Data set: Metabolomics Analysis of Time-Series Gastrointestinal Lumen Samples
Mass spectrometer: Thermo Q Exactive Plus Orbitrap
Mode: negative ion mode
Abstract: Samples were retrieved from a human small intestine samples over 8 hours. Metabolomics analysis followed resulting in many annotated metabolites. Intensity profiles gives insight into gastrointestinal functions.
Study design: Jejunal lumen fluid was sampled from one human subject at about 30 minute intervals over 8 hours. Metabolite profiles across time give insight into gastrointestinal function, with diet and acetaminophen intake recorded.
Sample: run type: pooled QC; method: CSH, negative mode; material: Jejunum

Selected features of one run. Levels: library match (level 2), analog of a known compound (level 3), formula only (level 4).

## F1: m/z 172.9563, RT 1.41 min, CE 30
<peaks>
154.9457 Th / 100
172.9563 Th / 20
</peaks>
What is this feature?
Ion formula C7H3Cl2O-; adduct and structure open. May be an in-source fragment. (p = 0.96)

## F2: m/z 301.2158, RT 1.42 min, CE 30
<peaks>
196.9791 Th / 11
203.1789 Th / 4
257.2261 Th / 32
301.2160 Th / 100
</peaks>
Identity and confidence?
Likely formula C20H30O2 ([M-H]-, ion C20H29O2-). (p = 0.90).
Peaks:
- 301.2160 C20H29O2- precursor
- 257.2261 C19H29- loss of CO2
- 203.1789 C15H23- loss of C5H6O2

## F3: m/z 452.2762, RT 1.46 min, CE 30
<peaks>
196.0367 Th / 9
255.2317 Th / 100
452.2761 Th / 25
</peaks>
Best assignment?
LPE 16:0, C21H44NO7P, [M-H]-; lysophosphatidylethanolamine by its class-specific fragments. The spectrum gives chain length, not branching or attachment site.
Peaks:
- 452.2761 C21H43NO7P- precursor
- 255.2317 C16H31O2- loss of C5H12NO5P
- 196.0367 C5H11NO5P-

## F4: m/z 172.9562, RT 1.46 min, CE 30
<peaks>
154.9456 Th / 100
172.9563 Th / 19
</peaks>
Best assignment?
Ion formula C7H3Cl2O-; adduct and structure open. May be an in-source fragment. (p = 0.96)

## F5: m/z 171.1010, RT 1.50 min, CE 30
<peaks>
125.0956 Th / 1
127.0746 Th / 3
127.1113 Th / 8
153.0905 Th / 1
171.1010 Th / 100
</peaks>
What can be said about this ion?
Ion formula C9H15O3-; adduct and structure open. (p = 0.91).
Peaks:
- 171.1010 C9H15O3- precursor
- 153.0905 C9H13O2- loss of H2O
- 127.1113 C8H15O- loss of CO2
- 125.0956 C8H13O- loss of CH2O2

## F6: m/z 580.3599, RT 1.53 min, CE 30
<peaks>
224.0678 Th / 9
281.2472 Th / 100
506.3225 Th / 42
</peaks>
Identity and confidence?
Ion formula C28H55NO9P-; adduct and structure open. (p = 1.00).
Peaks:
- 506.3225 C25H49NO7P- loss of C3H6O2
- 281.2472 C18H33O2-
- 224.0678 C7H15NO5P-

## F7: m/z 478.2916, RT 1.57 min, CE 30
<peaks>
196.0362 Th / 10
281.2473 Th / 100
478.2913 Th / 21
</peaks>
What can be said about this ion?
lysophosphatidylethanolamine; LPE 18:1; C23H46NO7P; [M-H]-.
Peaks:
- 478.2913 C23H45NO7P- precursor
- 281.2473 C18H33O2- loss of C5H12NO5P
- 196.0362 C5H11NO5P-

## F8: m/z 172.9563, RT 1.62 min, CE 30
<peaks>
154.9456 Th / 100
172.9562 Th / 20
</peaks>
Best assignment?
Ion formula C7H3Cl2O-; adduct and structure open. May be an in-source fragment. (p = 0.97)

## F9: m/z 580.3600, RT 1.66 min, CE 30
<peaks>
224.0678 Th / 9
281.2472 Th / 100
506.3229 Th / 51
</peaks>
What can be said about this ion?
Ion formula C28H55NO9P-; adduct and structure open. (p = 1.00).
Peaks:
- 506.3229 C25H49NO7P- loss of C3H6O2
- 281.2472 C18H33O2-
- 224.0678 C7H15NO5P-

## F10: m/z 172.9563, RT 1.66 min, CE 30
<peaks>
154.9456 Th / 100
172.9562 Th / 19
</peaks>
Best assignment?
Ion formula C7H3Cl2O-; adduct and structure open. May be an in-source fragment. (p = 0.97)

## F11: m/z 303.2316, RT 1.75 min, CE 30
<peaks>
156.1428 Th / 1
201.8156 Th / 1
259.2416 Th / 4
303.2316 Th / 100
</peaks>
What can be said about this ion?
Likely formula C20H32O2 ([M-H]-, ion C20H31O2-). (p = 0.90).
Peaks:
- 303.2316 C20H31O2- precursor
- 259.2416 C19H31- loss of CO2

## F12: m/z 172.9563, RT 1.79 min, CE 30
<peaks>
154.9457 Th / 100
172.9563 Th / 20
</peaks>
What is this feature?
Ion formula C7H3Cl2O-; adduct and structure open. May be an in-source fragment. (p = 0.92)

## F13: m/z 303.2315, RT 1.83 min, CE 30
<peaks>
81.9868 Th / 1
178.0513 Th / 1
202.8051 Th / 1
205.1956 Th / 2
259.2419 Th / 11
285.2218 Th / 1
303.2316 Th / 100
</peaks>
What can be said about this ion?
Ion formula C20H31O2-; adduct and structure open. (p = 1.00).
Peaks:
- 303.2316 C20H31O2- precursor
- 285.2218 C20H29O- loss of H2O
- 259.2419 C19H31- loss of CO2
- 205.1956 C15H25- loss of C5H6O2

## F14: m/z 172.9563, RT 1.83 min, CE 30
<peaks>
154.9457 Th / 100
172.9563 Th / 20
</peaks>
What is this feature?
Ion formula C7H3Cl2O-; adduct and structure open. May be an in-source fragment. (p = 0.92)

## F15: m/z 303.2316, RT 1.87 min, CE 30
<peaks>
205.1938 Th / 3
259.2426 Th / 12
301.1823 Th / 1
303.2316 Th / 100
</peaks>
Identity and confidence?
Likely formula C20H32O2 ([M-H]-, ion C20H31O2-). (p = 0.98).
Peaks:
- 303.2316 C20H31O2- precursor
- 259.2426 C19H31- loss of CO2

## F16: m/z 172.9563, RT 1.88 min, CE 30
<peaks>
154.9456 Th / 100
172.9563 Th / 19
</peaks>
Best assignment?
Ion formula C7H3Cl2O-; adduct and structure open. May be an in-source fragment. (p = 0.92)

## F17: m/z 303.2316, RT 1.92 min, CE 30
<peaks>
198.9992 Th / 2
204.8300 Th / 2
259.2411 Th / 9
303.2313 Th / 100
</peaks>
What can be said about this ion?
Likely formula C20H32O2 ([M-H]-, ion C20H31O2-). (p = 0.90).
Peaks:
- 303.2313 C20H31O2- precursor
- 259.2411 C19H31- loss of CO2

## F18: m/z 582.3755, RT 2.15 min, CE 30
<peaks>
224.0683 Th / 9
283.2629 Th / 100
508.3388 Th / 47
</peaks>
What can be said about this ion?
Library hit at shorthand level: LPC 18:0 | C26H54NO7P | [M+CH3COO]-.
Peaks:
- 508.3388 C25H51NO7P- loss of C3H6O2
- 283.2629 C18H35O2-
- 224.0683 C7H15NO5P-

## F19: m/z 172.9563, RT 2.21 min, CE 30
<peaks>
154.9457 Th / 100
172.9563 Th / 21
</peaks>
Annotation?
Ion formula C7H3Cl2O-; adduct and structure open. May be an in-source fragment. (p = 0.96)

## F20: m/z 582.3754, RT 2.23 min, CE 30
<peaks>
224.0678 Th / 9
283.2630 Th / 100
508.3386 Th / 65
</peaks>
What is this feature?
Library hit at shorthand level: LPC 18:0 | C26H54NO7P | [M+CH3COO]-.
Peaks:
- 508.3386 C25H51NO7P- loss of C3H6O2
- 283.2630 C18H35O2-
- 224.0678 C7H15NO5P-
